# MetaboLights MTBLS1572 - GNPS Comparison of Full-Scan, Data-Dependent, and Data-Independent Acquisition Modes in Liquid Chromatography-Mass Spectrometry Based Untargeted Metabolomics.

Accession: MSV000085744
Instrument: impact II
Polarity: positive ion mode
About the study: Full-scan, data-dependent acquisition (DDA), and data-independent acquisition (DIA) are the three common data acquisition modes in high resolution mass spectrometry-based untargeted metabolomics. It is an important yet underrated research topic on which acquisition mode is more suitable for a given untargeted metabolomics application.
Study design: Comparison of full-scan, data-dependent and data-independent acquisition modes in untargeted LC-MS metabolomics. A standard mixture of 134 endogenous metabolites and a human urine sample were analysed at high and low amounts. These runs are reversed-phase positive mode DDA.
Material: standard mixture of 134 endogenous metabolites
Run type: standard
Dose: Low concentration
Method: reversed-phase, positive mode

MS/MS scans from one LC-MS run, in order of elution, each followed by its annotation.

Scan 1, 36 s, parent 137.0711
    137.071 9999 (precursor)
    110.060 619
    96.045 424 (C5H6NO+ loss of C2H3N)
    95.069 499
    94.065 4797 (C6H8N+ loss of HNCO)
    93.057 1310
    92.050 2734 (C6H6N+ loss of CH3NO)
    79.042 1242
    78.034 1293 (C5H4N+ loss of C2H5NO)
    66.047 431
    65.038 785 (C5H5+ loss of C2H4N2O)
    53.039 571
    52.031 520
    51.023 478
[M]+, C7H9N2O, O=C(N)c1ccc[n+](C)c1, 1-Methylnicotinamide [level 2]

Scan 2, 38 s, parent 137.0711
    137.072 9999 (precursor)
    121.040 5414 (C6H5N2O+ loss of CH4)
    119.036 1958
    110.061 517 (C6H8NO+ loss of HCN)
    110.035 598
    108.045 275 (C6H6NO+ loss of CH3N)
    96.045 366 (C5H6NO+ loss of C2H3N)
    95.069 453
    95.062 414 (C5H7N2+ loss of C2H2O)
    94.065 6874 (C6H8N+ loss of HNCO)
    94.041 666
    93.057 925
    93.045 2678 (C5H5N2+ loss of C2H4O)
    92.049 2439 (C6H6N+ loss of CH3NO)
    92.024 828
    80.049 378 (C5H6N+ loss of C2H3NO)
    79.042 1133
    78.034 976 (C5H4N+ loss of C2H5NO)
    66.034 989 (C4H4N+ loss of C3H5NO)
    65.039 959 (C5H5+ loss of C2H4N2O)
    65.014 856 (C3HN2+ loss of C4H8O)
    55.029 592 (C2H3N2+ loss of C5H6O)
    53.039 374 (C4H5+ loss of C3H4N2O)
    52.031 304
    51.023 424 (C4H3+ loss of C3H6N2O)
Ion formula C7H9N2O+; adduct and structure open. (p = 1.00).
Chance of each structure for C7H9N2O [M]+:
1-Methylnicotinamide, C[n+]1cccc(C(N)=O)c1 (0.42)
not listed (0.58)

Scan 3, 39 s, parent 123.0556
    123.055 5869 (precursor)
    121.041 695
    97.029 1147
    96.044 2339 (C5H6NO+ loss of HCN)
    93.045 1435
    88.024 1750
    84.960 733
    81.053 581
    80.050 9999 (C5H6N+ loss of HNCO)
    79.042 1099
    78.997 555
    78.034 4455 (C5H4N+ loss of CH3NO)
    56.965 658
    53.038 2330 (C4H5+ loss of C2H2N2O)
    52.018 838 (C3H2N+ loss of C3H5NO)
    51.023 774 (C4H3+ loss of C2H4N2O)
[M+H]+ of C6H6N2O. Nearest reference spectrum Nicotinamide, NC(=O)c1cccnc1; the fit is partial, so an isomer is as likely.

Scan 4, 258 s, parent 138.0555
    121.048 1268
    120.045 9999 (C7H6NO+ loss of H2O)
    93.053 415
    92.050 4658 (C6H6N+ loss of CH2O2)
    66.042 297
    65.039 3940 (C5H5+ loss of C2H3NO2)
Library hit: 2-Aminobenzoic acid; C7H7NO2; [M+H]+; Nc1ccccc1C(=O)O.

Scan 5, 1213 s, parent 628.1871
    447.119 810 (C18H23O13+ loss of C9H11NO3)
    446.121 948
    445.120 2871 (C15H25O15+ loss of C12H9NO)
    429.091 576
    373.099 2012 (C12H21O13+)
    372.102 2876
    371.101 9999
    359.028 1056
    357.068 953 (C11H17O13+)
    356.071 1905
    355.070 6513
    341.017 875
    300.062 638
    299.062 2099 (C9H15O11+)
    297.082 1235 (C10H17O10+)
    285.010 1955 (C7H9O12+)
    282.051 593
    281.051 2033 (C9H13O10+)
    266.999 1813 (C7H7O11+)
    225.060 682 (C7H13O8+)
    225.043 1136
    224.065 1178
    223.064 6196
    207.032 726
    167.056 570 (C5H11O6+)
    149.045 1030 (C5H9O5+)
    91.058 1196
    73.047 5893
Formula only (level 4): ion C27H34NO16+; adduct uncertain.

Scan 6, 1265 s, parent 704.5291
    577.514 969
    576.507 3881
    575.504 9999 (C37H67O4+ loss of CH8NO4P)
    574.494 598 (C33H69NO4P+ loss of C5H6O4)
    573.490 1001 (C37H65O4+ loss of CH10NO4P)
    263.236 299
    239.238 465 (C16H31O+)
    169.027 379
    134.982 469
    123.117 306
    109.102 314
    97.101 257
    95.086 413 (C7H11+)
    83.085 246
    81.070 388
    71.085 269
    67.054 299
    57.070 491 (C4H9+)
Ion formula C38H75NO8P+; adduct and structure open. (p = 0.99)

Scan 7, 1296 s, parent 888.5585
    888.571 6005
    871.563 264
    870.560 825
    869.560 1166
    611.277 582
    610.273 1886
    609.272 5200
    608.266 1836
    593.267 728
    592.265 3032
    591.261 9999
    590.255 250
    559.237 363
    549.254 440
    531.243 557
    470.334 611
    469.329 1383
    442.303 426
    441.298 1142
Unknown.

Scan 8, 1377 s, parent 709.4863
    709.479 9999 (precursor)
    707.461 1146
    598.489 918
    597.484 1929
    577.514 1186
    576.507 586
    575.502 1490
    134.982 5200 (CH5NaO4P+)
    95.086 525 (C7H11+)
CCCCCC=CCC=CCCCCCCCC(=O)OC(COC(=O)CCCCCCCCCCCCCCC)COP(=O)(O)OC or a close isomer (C38H71O8P, [M+Na]+). (p = 0.92).
Chance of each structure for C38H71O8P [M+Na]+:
CCCCCC=CCC=CCCCCCCCCCC(=O)OC(COC(=O)CCCCCCCCCCCCC)COP(=O)(O)OC (0.08)
CCCCCC=CCC=CCCCCCCCC(=O)OC(COC(=O)CCCCCCCCCCCCCCC)COP(=O)(O)OC (0.08)
CCCCC=CCC=CCCCCCCCC(=O)OC(COC(=O)CCCCCCCCCCCCCCCC)COP(=O)(O)OC (0.07)
CCCCCCC=CCC=CCCCCCCCC(=O)OC(COC(=O)CCCCCCCCCCCCCC)COP(=O)(O)OC (0.05)
CCCC=CCC=CCCCCCCCC(=O)OC(COC(=O)CCCCCCCCCCCCCCCCC)COP(=O)(O)OC (0.04)
not listed (0.68)

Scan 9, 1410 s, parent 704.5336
    577.514 913
    576.508 3335
    575.505 9999 (C37H67O4+ loss of CH8NO4P)
    574.493 433
    573.487 1308 (C37H65O4+ loss of CH10NO4P)
    469.332 506 (C23H50O7P+)
    313.274 377
    263.236 310
    239.239 399
    169.026 408 (C4H10O5P+)
    134.984 285
    109.102 430 (C8H13+)
    95.086 577 (C7H11+)
    81.070 334
    71.086 280
    57.071 304
Ion formula C38H75NO8P+; adduct and structure open. (p = 0.99)

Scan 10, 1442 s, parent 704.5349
    577.513 974
    576.506 4077
    575.504 9999 (C37H67O4+ loss of CH8NO4P)
    574.494 521
    573.489 1388 (C37H65O4+ loss of CH10NO4P)
    313.274 456 (C19H37O3+)
    263.237 379
    169.027 497
    134.982 513 (C3H4O4P+)
    123.116 451 (C9H15+)
    121.101 300
    109.102 431 (C8H13+)
    95.086 747 (C7H11+)
    83.085 337
    81.070 514 (C6H9+)
    71.085 511 (C5H11+)
    57.069 321
Ion formula C38H75NO8P+; adduct and structure open. (p = 0.99)
